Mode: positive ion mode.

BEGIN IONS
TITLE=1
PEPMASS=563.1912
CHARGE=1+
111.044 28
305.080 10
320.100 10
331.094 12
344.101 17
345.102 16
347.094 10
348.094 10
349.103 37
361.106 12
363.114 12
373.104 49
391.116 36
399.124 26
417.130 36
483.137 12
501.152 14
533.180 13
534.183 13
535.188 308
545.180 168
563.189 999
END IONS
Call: Fragments: 545.180 C22H23F2N10O5+, 533.180 C21H23F2N10O5+, 111.044 C6H7O2+. Level 4: C22H25F2N10O6+. Retention 6.9 min.

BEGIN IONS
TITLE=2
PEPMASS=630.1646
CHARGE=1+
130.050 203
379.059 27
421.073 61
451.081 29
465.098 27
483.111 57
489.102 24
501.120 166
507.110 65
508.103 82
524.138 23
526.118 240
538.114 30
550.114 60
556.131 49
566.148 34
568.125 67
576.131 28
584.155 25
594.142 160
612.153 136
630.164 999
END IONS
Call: Fragments: 612.153 C32H19FN9O4+, 594.142 C32H17FN9O3+, 568.125 C30H15FN9O3+, 566.148 C31H17FN9O2+, 130.050 C5H8NO3+. Formula C32H20FN9O5 ([M+H]+), rings plus double bonds: 27. No structure assigned. Retention 7.0 min.

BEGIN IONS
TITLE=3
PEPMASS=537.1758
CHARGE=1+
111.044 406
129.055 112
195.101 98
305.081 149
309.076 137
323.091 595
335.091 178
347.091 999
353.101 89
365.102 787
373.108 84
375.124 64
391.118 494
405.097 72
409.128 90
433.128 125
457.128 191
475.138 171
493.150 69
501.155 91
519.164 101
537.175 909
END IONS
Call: Peaks explained: 457.128 C27H21O7+, 391.118 C23H19O6+, 365.102 C21H17O6+, 347.091 C21H15O5+, 323.091 C19H15O5+, 111.044 C6H7O2+. Composition C29H29O10+; not identified further. (p = 1.00). Retention 6.9 min.

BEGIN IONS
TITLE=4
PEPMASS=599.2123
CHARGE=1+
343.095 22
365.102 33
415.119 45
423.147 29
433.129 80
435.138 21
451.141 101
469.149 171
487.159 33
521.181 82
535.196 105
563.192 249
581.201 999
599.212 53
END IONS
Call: Assigned ions: 581.201 C31H33O11+, 563.192 C31H31O10+. Likely formula C31H34O12 ([M+H]+, ion C31H35O12+). (p = 0.90). Retention 7.9 min.

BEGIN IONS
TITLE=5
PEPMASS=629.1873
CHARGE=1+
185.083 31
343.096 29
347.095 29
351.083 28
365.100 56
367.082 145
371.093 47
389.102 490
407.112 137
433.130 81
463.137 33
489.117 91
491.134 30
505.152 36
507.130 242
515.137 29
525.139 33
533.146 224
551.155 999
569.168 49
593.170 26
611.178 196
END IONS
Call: Fragments: 551.155 C29H27O11+, 507.130 C27H23O10+, 389.102 C23H17O6+. Likely formula C31H32O14 ([M+H]+, ion C31H33O14+). (p = 0.97). Retention 7.4 min.
Ranked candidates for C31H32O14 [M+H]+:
  Vineomycin F, CC(=O)OC1OC2C(C)OC(c3ccc4c(c3O)C(=O)c3ccc(CC(C)(O)CC(=O)O)c(O)c3C4=O)CC2OC1CC(=O)O (0.23)
  other (0.77)

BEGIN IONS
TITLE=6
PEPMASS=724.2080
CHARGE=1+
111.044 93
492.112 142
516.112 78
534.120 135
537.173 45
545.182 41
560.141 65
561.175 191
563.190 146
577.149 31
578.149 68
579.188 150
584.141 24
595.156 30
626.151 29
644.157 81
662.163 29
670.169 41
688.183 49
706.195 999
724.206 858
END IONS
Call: Best formula C30H36F3NO16 as [M+H]+; not identified further. Retention 8.2 min.

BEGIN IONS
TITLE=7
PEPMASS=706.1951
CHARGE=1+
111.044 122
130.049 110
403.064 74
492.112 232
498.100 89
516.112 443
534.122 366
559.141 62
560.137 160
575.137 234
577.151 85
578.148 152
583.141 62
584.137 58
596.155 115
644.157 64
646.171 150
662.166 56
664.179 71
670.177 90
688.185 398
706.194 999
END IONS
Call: Fragments: 688.185 C31H28FN9O7P+, 646.171 C29H26FN9O6P+, 111.044 C6H7O2+. C31H30FN9O8P+ fits the precursor and fragments; [M+H]+ of C31H29FN9O8P. Structure not assigned. Retention 8.4 min.

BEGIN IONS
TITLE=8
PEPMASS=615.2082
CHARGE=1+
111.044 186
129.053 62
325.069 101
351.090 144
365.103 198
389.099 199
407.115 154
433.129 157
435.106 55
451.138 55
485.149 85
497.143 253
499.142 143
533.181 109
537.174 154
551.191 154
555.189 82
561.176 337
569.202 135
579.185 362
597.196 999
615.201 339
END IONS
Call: Likely formula C31H34O13 ([M+H]+, ion C31H35O13+). (p = 0.95). Retention 7.3 min.

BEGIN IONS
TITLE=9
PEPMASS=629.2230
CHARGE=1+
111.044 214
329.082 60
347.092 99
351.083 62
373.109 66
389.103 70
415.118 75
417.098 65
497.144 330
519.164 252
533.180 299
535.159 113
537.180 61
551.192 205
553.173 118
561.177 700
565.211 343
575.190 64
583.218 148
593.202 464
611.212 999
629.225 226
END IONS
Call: Fragments: 611.212 C32H35O12+, 561.177 C31H29O10+. Likely formula C32H36O13 ([M+H]+, ion C32H37O13+). (p = 0.95). Retention 8.3 min.

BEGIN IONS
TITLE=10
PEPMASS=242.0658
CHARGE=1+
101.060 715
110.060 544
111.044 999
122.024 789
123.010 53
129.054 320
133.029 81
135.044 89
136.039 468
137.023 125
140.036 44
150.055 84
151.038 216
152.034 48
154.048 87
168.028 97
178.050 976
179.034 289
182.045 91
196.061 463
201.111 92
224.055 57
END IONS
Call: Fragment formulas: 178.050 C9H8NO3+, 111.044 C6H7O2+. Likely formula C10H11NO6 ([M+H]+, ion C10H12NO6+). (p = 0.82). Retention 8.6 min.

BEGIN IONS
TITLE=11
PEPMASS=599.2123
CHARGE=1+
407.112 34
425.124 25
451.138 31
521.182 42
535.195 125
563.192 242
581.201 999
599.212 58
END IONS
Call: Main product ions: 581.201 C31H33O11+, 563.192 C31H31O10+, 535.195 C30H31O9+, 521.182 C29H29O9+. Likely formula C31H34O12 ([M+H]+, ion C31H35O12+). (p = 0.91). Retention 7.3 min.

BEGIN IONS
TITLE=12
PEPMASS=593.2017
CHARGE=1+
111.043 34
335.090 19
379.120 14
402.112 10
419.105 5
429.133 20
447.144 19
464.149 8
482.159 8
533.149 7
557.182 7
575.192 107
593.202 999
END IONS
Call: Fragments: 575.192 C32H31O10+, 429.133 C26H21O6+, 335.090 C20H15O5+, 111.043 C6H7O2+. Likely formula C32H32O11 ([M+H]+, ion C32H33O11+). (p = 0.94). Retention 7.2 min.
Ranked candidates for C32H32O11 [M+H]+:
  Grincamycin M, COc1cc2c(c3c1CC(C)(O)CC3=O)C(=O)c1ccc(C3CC4OC5CC(=O)C(C)OC5OC4C(C)O3)c(O)c1C2=O (0.20)
  other (0.80)

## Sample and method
Organism: Streptomyces sp. MBT84
Mass spectrometer: Shimadzu 9030 QTOF mass spectrometer
Medium: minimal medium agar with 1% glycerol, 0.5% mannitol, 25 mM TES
Dose: 100 µM
Treatment: catechol
Material: agar culture extract
Time: 5 days
Dataset: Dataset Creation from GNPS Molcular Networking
